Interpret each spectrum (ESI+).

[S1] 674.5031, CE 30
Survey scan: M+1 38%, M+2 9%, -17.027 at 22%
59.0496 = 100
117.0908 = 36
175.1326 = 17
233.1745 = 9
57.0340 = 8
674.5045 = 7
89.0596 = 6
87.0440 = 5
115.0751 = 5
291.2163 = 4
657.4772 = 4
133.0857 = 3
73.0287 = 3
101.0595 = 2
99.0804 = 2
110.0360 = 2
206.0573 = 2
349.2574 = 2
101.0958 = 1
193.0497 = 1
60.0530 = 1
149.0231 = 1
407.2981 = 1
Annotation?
PPG (11), CC(O)COC(C)COC(C)COC(C)COC(C)COC(C)COC(C)COC(C)COC(C)COC(C)COC(C)CO; C33H68O12, [M+NH4]+. No standard was run. Likely class: Organooxygen compounds. Retention time: 13.0 min.
Chance of each structure for C33H68O12 [M+NH4]+: PPG (11), CC(O)COC(C)COC(C)COC(C)COC(C)COC(C)COC(C)COC(C)COC(C)COC(C)COC(C)CO (0.93); not listed (0.07)
Peak formulas, by exact mass: m/z 674.5045 C33H72NO12+ (precursor); m/z 233.1745 C12H25O4+; m/z 175.1326 C9H19O3+; m/z 117.0908 C6H13O2+; m/z 115.0751 C6H11O2+; m/z 89.0596 C4H9O2+ (piece *COC(C)CO); m/z 87.0440 C4H7O2+; m/z 59.0496 C3H7O+; m/z 57.0340 C3H5O+

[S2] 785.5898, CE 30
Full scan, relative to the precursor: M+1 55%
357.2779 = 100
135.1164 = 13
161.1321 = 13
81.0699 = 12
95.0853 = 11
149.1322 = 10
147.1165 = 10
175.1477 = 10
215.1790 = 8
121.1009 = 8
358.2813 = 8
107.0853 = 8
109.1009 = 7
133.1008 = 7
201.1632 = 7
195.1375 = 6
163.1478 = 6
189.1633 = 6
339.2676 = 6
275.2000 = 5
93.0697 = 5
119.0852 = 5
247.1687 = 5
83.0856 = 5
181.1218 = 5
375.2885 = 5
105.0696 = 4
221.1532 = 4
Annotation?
Composition C48H81O8+; not identified further. Likely class: Steroids and steroid derivatives. Retention time: 13.0 min.
Chance of each structure for C24H40O4 [2M+H]+: Hyodeoxycholic acid, CC(CCC(=O)O)C1CCC2C3CC(O)C4CC(O)CCC4(C)C3CCC12C (0.30); ChenoDeoxyCholic acid, CC(CCC(=O)O)C1CCC2C3C(O)CC4CC(O)CCC4(C)C3CCC12C (0.12); CC(CCC(=O)O)C1CCC2C3CCC4CC(O)CCC4(C)C3C(O)CC12C (0.04); not listed (0.54)
Peak formulas, by exact mass: m/z 375.2885 C24H39O3+; m/z 357.2779 C24H37O2+; m/z 339.2676 C24H35O+; m/z 275.2000 C18H27O2+; m/z 247.1687 C16H23O2+; m/z 221.1532 C14H21O2+; m/z 215.1790 C16H23+; m/z 201.1632 C15H21+; m/z 195.1375 C12H19O2+; m/z 189.1633 C14H21+; m/z 181.1218 C11H17O2+; m/z 175.1477 C13H19+; m/z 163.1478 C12H19+; m/z 161.1321 C12H17+; m/z 149.1322 C11H17+; m/z 147.1165 C11H15+; m/z 135.1164 C10H15+; m/z 121.1009 C9H13+; m/z 119.0852 C9H11+; m/z 109.1009 C8H13+; m/z 107.0853 C8H11+; m/z 105.0696 C8H9+; m/z 95.0853 C7H11+; m/z 93.0697 C7H9+; m/z 83.0856 C6H11+; m/z 81.0699 C6H9+

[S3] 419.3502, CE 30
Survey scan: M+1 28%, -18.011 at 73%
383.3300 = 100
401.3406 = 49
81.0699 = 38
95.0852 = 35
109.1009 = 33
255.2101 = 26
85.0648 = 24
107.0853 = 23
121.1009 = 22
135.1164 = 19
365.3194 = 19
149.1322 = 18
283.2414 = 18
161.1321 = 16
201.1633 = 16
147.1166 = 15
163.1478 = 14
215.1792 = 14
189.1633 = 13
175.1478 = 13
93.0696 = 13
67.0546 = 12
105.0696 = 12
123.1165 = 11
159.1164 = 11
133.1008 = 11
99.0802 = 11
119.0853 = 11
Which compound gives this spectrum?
Composition C27H47O3+; not identified further. Likely class: Steroids and steroid derivatives. Retention time: 13.0 min.
Peak formulas, by exact mass: m/z 401.3406 C27H45O2+ (loss of H2O); m/z 383.3300 C27H43O+ (loss of 2 H2O); m/z 365.3194 C27H41+ (loss of 3 H2O); m/z 215.1792 C16H23+; m/z 201.1633 C15H21+; m/z 189.1633 C14H21+; m/z 175.1478 C13H19+; m/z 163.1478 C12H19+; m/z 161.1321 C12H17+; m/z 159.1164 C12H15+; m/z 149.1322 C11H17+; m/z 147.1166 C11H15+; m/z 135.1164 C10H15+; m/z 123.1165 C9H15+; m/z 121.1009 C9H13+; m/z 119.0853 C9H11+; m/z 109.1009 C8H13+; m/z 107.0853 C8H11+; m/z 105.0696 C8H9+; m/z 99.0802 C6H11O+; m/z 95.0852 C7H11+; m/z 93.0696 C7H9+; m/z 85.0648 C5H9O+; m/z 81.0699 C6H9+; m/z 67.0546 C5H7+

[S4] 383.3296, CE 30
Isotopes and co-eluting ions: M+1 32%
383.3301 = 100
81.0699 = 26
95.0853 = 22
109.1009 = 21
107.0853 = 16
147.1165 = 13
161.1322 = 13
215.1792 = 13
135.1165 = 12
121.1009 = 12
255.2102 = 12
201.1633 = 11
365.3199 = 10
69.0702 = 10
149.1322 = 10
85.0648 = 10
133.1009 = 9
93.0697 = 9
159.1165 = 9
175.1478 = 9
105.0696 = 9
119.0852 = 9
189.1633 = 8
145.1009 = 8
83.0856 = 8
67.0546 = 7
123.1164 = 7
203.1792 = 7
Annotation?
Composition C27H43O+; not identified further. Likely class: Steroids and steroid derivatives. Retention time: 13.0 min.
Peak formulas, by exact mass: m/z 383.3301 C27H43O+ (precursor); m/z 365.3199 C27H41+ (loss of H2O); m/z 255.2102 C19H27+; m/z 215.1792 C16H23+; m/z 203.1792 C15H23+; m/z 201.1633 C15H21+; m/z 189.1633 C14H21+; m/z 175.1478 C13H19+; m/z 161.1322 C12H17+; m/z 159.1165 C12H15+; m/z 149.1322 C11H17+; m/z 147.1165 C11H15+; m/z 145.1009 C11H13+; m/z 135.1165 C10H15+; m/z 123.1164 C9H15+; m/z 121.1009 C9H13+; m/z 119.0852 C9H11+; m/z 109.1009 C8H13+; m/z 107.0853 C8H11+; m/z 105.0696 C8H9+; m/z 95.0853 C7H11+; m/z 93.0697 C7H9+; m/z 85.0648 C5H9O+; m/z 83.0856 C6H11+; m/z 81.0699 C6H9+; m/z 69.0702 C5H9+; m/z 67.0546 C5H7+

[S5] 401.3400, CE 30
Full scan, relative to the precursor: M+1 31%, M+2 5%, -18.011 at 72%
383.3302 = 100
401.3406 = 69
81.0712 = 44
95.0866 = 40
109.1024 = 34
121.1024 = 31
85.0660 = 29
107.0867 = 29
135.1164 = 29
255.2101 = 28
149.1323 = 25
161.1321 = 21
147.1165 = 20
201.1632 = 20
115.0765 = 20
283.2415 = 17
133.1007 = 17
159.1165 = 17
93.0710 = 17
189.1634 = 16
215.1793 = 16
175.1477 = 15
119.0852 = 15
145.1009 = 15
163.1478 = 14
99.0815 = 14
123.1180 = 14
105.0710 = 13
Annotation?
Composition C27H45O2+; not identified further. Likely class: Steroids and steroid derivatives. Retention time: 13.0 min.
Chance of each structure for C27H44O2 [M+H]+: 25-epoxycholesterol, CC(CCC1OC1(C)C)C1CCC2C3CC=C4CC(O)CCC4(C)C3CCC12C (0.06); CC(CCC1OC1(C)C)C1CCC2C3C=CC4CC(O)CCC4(C)C3CCC12C (0.05); cholesta-5,7-dien-3beta,25-diol, CC(CCCC(C)(C)O)C1CCC2C3=CC=C4CC(O)CCC4(C)C3CCC21C (0.04); not listed (0.85)
Peak formulas, by exact mass: m/z 401.3406 C27H45O2+ (precursor); m/z 383.3302 C27H43O+ (loss of H2O); m/z 283.2415 C21H31+; m/z 255.2101 C19H27+; m/z 215.1793 C16H23+; m/z 201.1632 C15H21+; m/z 189.1634 C14H21+; m/z 175.1477 C13H19+; m/z 163.1478 C12H19+; m/z 161.1321 C12H17+; m/z 159.1165 C12H15+; m/z 149.1323 C11H17+; m/z 147.1165 C11H15+; m/z 145.1009 C11H13+; m/z 135.1164 C10H15+; m/z 119.0852 C9H11+

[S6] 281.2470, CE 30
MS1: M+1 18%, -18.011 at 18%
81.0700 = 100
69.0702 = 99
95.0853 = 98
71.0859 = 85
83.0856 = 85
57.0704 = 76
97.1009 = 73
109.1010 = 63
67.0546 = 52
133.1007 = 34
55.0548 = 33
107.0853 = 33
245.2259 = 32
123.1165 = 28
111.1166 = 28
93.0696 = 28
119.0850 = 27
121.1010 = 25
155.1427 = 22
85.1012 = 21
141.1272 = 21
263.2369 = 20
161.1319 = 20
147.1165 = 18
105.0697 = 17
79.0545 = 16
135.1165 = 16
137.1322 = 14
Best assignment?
Composition C18H33O2+; not identified further. Likely class: Fatty Acyls. Retention time: 13.1 min.
Peak formulas, by exact mass: m/z 263.2369 C18H31O+ (loss of H2O); m/z 245.2259 C18H29+ (loss of 2 H2O); m/z 155.1427 C10H19O+; m/z 147.1165 C11H15+; m/z 141.1272 C9H17O+; m/z 137.1322 C10H17+; m/z 135.1165 C10H15+; m/z 123.1165 C9H15+; m/z 121.1010 C9H13+; m/z 119.0850 C9H11+; m/z 111.1166 C8H15+; m/z 109.1010 C8H13+; m/z 107.0853 C8H11+; m/z 105.0697 C8H9+; m/z 97.1009 C7H13+; m/z 95.0853 C7H11+; m/z 93.0696 C7H9+; m/z 85.1012 C6H13+; m/z 83.0856 C6H11+; m/z 81.0700 C6H9+; m/z 79.0545 C6H7+; m/z 71.0859 C5H11+; m/z 69.0702 C5H9+; m/z 67.0546 C5H7+; m/z 57.0704 C4H9+; m/z 55.0548 C4H7+

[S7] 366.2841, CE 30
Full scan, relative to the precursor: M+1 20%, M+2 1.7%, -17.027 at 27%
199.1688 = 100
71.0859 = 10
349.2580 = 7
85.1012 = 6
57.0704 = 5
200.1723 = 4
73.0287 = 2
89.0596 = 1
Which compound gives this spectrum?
Likely formula C18H36O6 ([M+NH4]+, ion C18H40NO6+). Likely class: Fatty Acyls. Retention time: 13.1 min.
Chance of each structure for C18H36O6 [M+NH4]+: 2-[2-[2-(2-hydroxyethoxy)ethoxy]ethoxy]ethyl decanoate, CCCCCCCCCC(=O)OCCOCCOCCOCCO (0.43); not listed (0.57)
Peak formulas, by exact mass: m/z 349.2580 C18H37O6+ (loss of NH3); m/z 199.1688 C12H23O2+; m/z 85.1012 C6H13+; m/z 71.0859 C5H11+; m/z 57.0704 C4H9+

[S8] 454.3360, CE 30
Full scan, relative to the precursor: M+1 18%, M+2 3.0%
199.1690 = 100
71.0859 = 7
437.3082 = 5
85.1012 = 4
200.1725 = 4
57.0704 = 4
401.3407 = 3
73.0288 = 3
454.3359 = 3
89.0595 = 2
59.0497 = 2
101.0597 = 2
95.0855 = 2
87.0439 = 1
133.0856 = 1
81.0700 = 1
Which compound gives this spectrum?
Likely formula C22H44O8 ([M+NH4]+, ion C22H48NO8+). Retention time: 13.1 min.
Chance of each structure for C22H44O8 [M+NH4]+: CCCCCCCCCC(=O)OCCOCCOCCOCCOCCOCCO (0.44); not listed (0.56)
Peak formulas, by exact mass: m/z 454.3359 C22H48NO8+ (precursor); m/z 199.1690 C12H23O2+; m/z 85.1012 C6H13+; m/z 71.0859 C5H11+

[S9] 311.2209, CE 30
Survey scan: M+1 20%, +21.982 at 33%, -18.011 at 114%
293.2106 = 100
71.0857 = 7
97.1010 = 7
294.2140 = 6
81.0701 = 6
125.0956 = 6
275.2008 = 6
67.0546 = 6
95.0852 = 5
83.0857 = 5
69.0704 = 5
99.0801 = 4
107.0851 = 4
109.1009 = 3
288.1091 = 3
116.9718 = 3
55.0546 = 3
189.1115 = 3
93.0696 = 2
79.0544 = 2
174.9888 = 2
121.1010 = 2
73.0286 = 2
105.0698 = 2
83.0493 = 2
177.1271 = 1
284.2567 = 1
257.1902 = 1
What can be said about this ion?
Composition C18H31O4+; not identified further. Retention time: 13.1 min.
Peak formulas, by exact mass: m/z 293.2106 C18H29O3+ (loss of H2O); m/z 275.2008 C18H27O2+ (loss of 2 H2O); m/z 125.0956 C8H13O+; m/z 99.0801 C6H11O+; m/z 97.1010 C7H13+; m/z 95.0852 C7H11+; m/z 83.0857 C6H11+; m/z 81.0701 C6H9+; m/z 71.0857 C5H11+; m/z 69.0704 C5H9+; m/z 67.0546 C5H7+

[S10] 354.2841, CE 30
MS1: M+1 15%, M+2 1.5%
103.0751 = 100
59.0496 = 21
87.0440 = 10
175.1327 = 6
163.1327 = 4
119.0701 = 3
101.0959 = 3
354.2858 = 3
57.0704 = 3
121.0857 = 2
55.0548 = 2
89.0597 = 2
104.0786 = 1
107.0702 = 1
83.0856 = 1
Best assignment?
Likely formula C17H36O6 ([M+NH4]+, ion C17H40NO6+). Likely class: Organooxygen compounds. Retention time: 13.1 min.
Chance of each structure for C17H36O6 [M+NH4]+: CCCCOCCOCCOCOCCOCCOCCCC (0.42); not listed (0.58)
Peak formulas, by exact mass: m/z 354.2858 C17H40NO6+ (precursor); m/z 175.1327 C9H19O3+; m/z 103.0751 C5H11O2+; m/z 87.0440 C4H7O2+; m/z 59.0496 C3H7O+

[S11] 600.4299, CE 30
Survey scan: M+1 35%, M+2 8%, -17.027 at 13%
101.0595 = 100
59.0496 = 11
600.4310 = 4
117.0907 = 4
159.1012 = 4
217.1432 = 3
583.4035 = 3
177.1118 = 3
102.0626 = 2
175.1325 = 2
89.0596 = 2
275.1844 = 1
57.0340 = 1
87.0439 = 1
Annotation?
Ion formula probably C29H62NO11+. Retention time: 13.1 min.
Chance of each structure for C29H58O11 [M+NH4]+: CC(=O)OCC(C)OCC(C)OCC(C)OCC(C)OCC(C)OCC(C)OCC(C)OCC(C)OCC(C)O (in silico) (0.09); CCC(=O)OCCOCC(C)OCC(C)OCC(C)OCC(C)OCC(C)OCC(C)OCC(C)OCC(C)O (in silico) (0.04); not listed (0.87)
Peak formulas, by exact mass: m/z 600.4310 C29H62NO11+ (precursor); m/z 101.0595 C5H9O2+; m/z 59.0496 C3H7O+

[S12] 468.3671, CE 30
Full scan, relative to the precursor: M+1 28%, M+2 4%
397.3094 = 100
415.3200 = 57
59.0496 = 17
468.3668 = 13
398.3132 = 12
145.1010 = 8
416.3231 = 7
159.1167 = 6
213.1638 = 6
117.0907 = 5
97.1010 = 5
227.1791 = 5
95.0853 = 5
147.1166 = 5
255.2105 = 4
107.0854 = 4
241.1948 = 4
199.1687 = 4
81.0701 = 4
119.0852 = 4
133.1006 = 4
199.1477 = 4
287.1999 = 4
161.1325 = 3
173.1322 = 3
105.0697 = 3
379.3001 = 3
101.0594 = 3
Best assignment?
trihydroxycholestanoic acid, C27H46O5, [M+NH4]+, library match (level 2). SMILES CC(CCCC(C)C1CCC2C3C(O)CC4CC(O)CCC4(C)C3CC(O)C12C)C(=O)O. Class: Lipids and lipid-like molecules > Steroids and steroid derivatives. Retention time: 13.2 min.
Peak formulas, by exact mass: m/z 468.3668 C27H50NO5+ (precursor); m/z 415.3200 C27H43O3+ (loss of 2 H2O + NH3); m/z 397.3094 C27H41O2+ (loss of H9NO3); m/z 379.3001 C27H39O+ (loss of H11NO4); m/z 255.2105 C19H27+; m/z 241.1948 C18H25+; m/z 227.1791 C17H23+; m/z 213.1638 C16H21+; m/z 199.1477 C15H19+; m/z 173.1322 C13H17+; m/z 161.1325 C12H17+; m/z 159.1167 C12H15+; m/z 147.1166 C11H15+; m/z 145.1010 C11H13+; m/z 119.0852 C9H11+; m/z 107.0854 C8H11+; m/z 105.0697 C8H9+; m/z 97.1010 C7H13+; m/z 95.0853 C7H11+; m/z 81.0701 C6H9+

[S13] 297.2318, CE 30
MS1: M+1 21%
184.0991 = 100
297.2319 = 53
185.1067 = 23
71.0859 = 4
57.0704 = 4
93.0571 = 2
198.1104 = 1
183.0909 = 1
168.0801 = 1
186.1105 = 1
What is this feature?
[M+H]+, C20H28N2, CCCCCCC(C)Nc1ccc(Nc2ccccc2)cc1, N-(1-Methylheptyl)-N'-phenyl-1,4-benzenediamine [level 2]. Retention time: 13.2 min.
Peak formulas, by exact mass: m/z 297.2319 C20H29N2+ (precursor); m/z 185.1067 C12H13N2+ (piece *Nc1ccc(Nc2ccccc2)cc1); m/z 184.0991 C12H12N2+•; m/z 183.0909 C12H11N2+ (piece *Nc1ccc(Nc2ccccc2)cc1); m/z 168.0801 C12H10N+ (piece *c1ccc(Nc2ccccc2)cc1); m/z 71.0859 C5H11+ (piece *CCCCC); m/z 57.0704 C4H9+ (piece *CCCC)

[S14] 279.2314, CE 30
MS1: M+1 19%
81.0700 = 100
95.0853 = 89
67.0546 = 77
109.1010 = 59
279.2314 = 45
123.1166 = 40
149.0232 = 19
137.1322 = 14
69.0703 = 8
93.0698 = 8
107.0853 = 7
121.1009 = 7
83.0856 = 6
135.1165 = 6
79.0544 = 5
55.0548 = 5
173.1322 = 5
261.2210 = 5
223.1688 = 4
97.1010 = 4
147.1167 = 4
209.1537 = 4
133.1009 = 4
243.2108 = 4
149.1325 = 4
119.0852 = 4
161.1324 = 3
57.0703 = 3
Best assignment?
Composition C18H31O2+; not identified further. Likely class: Fatty Acyls. Retention time: 13.2 min.
Peak formulas, by exact mass: m/z 279.2314 C18H31O2+ (precursor); m/z 261.2210 C18H29O+ (loss of H2O); m/z 223.1688 C14H23O2+ (loss of C4H8); m/z 209.1537 C13H21O2+ (loss of C5H10); m/z 147.1167 C11H15+; m/z 137.1322 C10H17+; m/z 135.1165 C10H15+; m/z 123.1166 C9H15+; m/z 121.1009 C9H13+; m/z 109.1010 C8H13+; m/z 107.0853 C8H11+; m/z 97.1010 C7H13+; m/z 95.0853 C7H11+; m/z 93.0698 C7H9+; m/z 83.0856 C6H11+; m/z 81.0700 C6H9+; m/z 79.0544 C6H7+; m/z 69.0703 C5H9+; m/z 67.0546 C5H7+; m/z 55.0548 C4H7+

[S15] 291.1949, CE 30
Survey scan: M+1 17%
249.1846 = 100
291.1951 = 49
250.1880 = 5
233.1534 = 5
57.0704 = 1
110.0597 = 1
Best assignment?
Composition C18H27O3+; not identified further. Retention time: 13.3 min.
Peak formulas, by exact mass: m/z 291.1951 C18H27O3+ (precursor); m/z 249.1846 C16H25O2+ (loss of C2H2O); m/z 233.1534 C15H21O2+ (loss of C3H6O)

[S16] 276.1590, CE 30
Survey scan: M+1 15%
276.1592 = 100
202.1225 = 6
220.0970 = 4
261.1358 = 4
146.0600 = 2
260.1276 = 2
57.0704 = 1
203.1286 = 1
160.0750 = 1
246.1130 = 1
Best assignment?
Likely formula C16H21NO3 ([M+H]+, ion C16H22NO3+). Retention time: 13.3 min.
Peak formulas, by exact mass: m/z 276.1592 C16H22NO3+ (precursor); m/z 261.1358 C15H19NO3+•; m/z 260.1276 C15H18NO3+ (loss of CH4); m/z 246.1130 C14H16NO3+ (loss of C2H6); m/z 220.0970 C12H14NO3+ (loss of C4H8); m/z 202.1225 C13H16NO+ (loss of C3H6O2); m/z 160.0750 C10H10NO+; m/z 146.0600 C9H8NO+; m/z 57.0704 C4H9+

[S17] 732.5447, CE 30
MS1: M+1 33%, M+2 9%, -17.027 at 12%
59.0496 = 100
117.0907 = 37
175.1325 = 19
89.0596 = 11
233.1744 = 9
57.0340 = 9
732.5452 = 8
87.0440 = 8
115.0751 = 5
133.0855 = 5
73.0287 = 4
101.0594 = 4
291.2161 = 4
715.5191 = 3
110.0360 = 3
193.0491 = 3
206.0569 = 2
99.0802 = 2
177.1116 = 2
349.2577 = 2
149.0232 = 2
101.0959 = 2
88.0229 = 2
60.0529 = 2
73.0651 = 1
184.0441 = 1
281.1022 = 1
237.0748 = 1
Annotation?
PPG (12), CC(O)COC(C)COC(C)COC(C)COC(C)COC(C)COC(C)COC(C)COC(C)COC(C)COC(C)COC(C)CO; C36H74O13, [M+NH4]+. No standard was run. Likely class: Organooxygen compounds. Retention time: 13.3 min.
Chance of each structure for C36H74O13 [M+NH4]+: PPG (12), CC(O)COC(C)COC(C)COC(C)COC(C)COC(C)COC(C)COC(C)COC(C)COC(C)COC(C)COC(C)CO (0.92); not listed (0.08)
Peak formulas, by exact mass: m/z 732.5452 C36H78NO13+ (precursor); m/z 233.1744 C12H25O4+; m/z 175.1325 C9H19O3+; m/z 117.0907 C6H13O2+; m/z 115.0751 C6H11O2+; m/z 89.0596 C4H9O2+ (piece *COC(C)CO); m/z 87.0440 C4H7O2+; m/z 73.0287 C3H5O2+; m/z 59.0496 C3H7O+; m/z 57.0340 C3H5O+

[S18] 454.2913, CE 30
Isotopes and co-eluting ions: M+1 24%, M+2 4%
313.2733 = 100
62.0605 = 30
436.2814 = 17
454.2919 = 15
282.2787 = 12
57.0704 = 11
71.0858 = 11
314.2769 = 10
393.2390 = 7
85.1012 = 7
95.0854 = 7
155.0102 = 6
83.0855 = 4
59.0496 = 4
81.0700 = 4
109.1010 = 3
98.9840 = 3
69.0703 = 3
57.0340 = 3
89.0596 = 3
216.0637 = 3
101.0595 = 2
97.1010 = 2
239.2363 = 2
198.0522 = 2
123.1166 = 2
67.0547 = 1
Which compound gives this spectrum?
Lipid: LPE 16:0 (C21H44NO7P, [M+H]+). Retention time: 13.3 min.
Peak formulas, by exact mass: m/z 454.2919 C21H45NO7P+ (precursor); m/z 436.2814 C21H43NO6P+ (loss of H2O); m/z 393.2390 C19H38O6P+ (loss of C2H7NO); m/z 313.2733 C19H37O3+; m/z 282.2787 C18H36NO+; m/z 155.0102 C3H8O5P+; m/z 95.0854 C7H11+; m/z 85.1012 C6H13+; m/z 83.0855 C6H11+; m/z 71.0858 C5H11+; m/z 62.0605 C2H8NO+; m/z 59.0496 C3H7O+; m/z 57.0704 C4H9+

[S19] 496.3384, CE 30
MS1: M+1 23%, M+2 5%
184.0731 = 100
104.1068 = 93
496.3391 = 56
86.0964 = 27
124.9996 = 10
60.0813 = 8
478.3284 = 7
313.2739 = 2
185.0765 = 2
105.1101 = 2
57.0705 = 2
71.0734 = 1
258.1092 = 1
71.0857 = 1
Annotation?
LPC 16:0, C24H50NO7P, [M+H]+; lysophosphatidylcholine by its class-specific fragments. Retention time: 13.3 min.
Peak formulas, by exact mass: m/z 496.3391 C24H51NO7P+ (precursor); m/z 478.3284 C24H49NO6P+ (loss of H2O); m/z 184.0731 C5H15NO4P+; m/z 124.9996 C2H6O4P+; m/z 104.1068 C5H14NO+; m/z 86.0964 C5H12N+; m/z 60.0813 C3H10N+

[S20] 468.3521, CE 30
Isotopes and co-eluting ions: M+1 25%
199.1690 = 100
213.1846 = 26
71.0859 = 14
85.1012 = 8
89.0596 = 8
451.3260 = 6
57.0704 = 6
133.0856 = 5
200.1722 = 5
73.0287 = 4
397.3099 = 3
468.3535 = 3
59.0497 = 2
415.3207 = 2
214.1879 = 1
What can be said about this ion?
Likely formula C23H46O8 ([M+NH4]+, ion C23H50NO8+). Retention time: 13.3 min.
Peak formulas, by exact mass: m/z 468.3535 C23H50NO8+ (precursor); m/z 451.3260 C23H47O8+ (loss of NH3); m/z 213.1846 C13H25O2+; m/z 199.1690 C12H23O2+; m/z 89.0596 C4H9O2+; m/z 85.1012 C6H13+; m/z 73.0287 C3H5O2+; m/z 71.0859 C5H11+; m/z 57.0704 C4H9+

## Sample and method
Acquired on: Thermo Scientific Q Exactive Plus
Accession: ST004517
